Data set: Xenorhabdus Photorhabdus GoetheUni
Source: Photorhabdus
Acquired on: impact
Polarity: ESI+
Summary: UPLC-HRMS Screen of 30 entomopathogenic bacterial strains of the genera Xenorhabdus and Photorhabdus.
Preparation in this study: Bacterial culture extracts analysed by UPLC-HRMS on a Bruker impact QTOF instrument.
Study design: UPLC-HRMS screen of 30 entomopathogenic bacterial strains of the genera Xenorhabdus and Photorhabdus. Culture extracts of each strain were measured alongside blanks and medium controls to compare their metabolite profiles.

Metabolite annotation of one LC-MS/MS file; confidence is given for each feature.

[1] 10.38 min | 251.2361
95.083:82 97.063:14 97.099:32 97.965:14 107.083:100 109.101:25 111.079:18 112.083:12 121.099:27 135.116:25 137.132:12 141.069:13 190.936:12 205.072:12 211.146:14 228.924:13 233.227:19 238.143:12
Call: Composition C17H31O+; not identified further.
Fragment ions: 95.083 = C7H11+ | 97.063 = C6H9O+ | 97.099 = C7H13+ | 107.083 = C8H11+ | 109.101 = C8H13+ | 111.079 = C7H11O+ | 121.099 = C9H13+ | 135.116 = C10H15+ | 137.132 = C10H17+

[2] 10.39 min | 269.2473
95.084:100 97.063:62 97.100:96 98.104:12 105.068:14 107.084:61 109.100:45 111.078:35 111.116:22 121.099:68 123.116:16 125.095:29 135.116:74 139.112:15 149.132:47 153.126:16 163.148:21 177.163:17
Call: Composition C17H33O2+; not identified further.
Fragment ions: 95.084 = C7H11+ | 97.063 = C6H9O+ | 97.100 = C7H13+ | 105.068 = C8H9+ | 107.084 = C8H11+ | 109.100 = C8H13+ | 111.078 = C7H11O+ | 111.116 = C8H15+ | 121.099 = C9H13+ | 123.116 = C9H15+ | 125.095 = C8H13O+ | 135.116 = C10H15+ | 139.112 = C9H15O+ | 153.126 = C10H17O+

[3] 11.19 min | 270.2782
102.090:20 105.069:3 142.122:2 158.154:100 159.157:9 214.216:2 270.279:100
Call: C17H36NO+; most likely C17H35NO as [M+H]+. No structure assigned.
Ranked candidates for C17H35NO [M+H]+: N-octylnonanamide, CCCCCCCCNC(=O)CCCCCCCC: 14% | N-(2-ethylhexyl)-3,5,5-trimethylhexanamide, CCCCC(CC)CNC(=O)CC(C)CC(C)(C)C: 9% | 7-methyl-N-octyloctanamide, CCCCCCCCNC(=O)CCCCCC(C)C: 6% | other: 71%
Fragment ions: 102.090 = C5H12NO+ | 158.154 = C9H20NO+ | 270.279 = C17H36NO+ precursor

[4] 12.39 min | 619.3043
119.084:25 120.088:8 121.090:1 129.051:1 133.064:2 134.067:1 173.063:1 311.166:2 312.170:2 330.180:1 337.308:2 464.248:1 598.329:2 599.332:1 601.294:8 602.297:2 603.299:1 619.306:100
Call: C33H40FN6O5+ fits the precursor and fragments; [M+H]+ of C33H39FN6O5. Structure not assigned.
Fragment ions: 601.294 = C33H38FN6O4+ loss of H2O
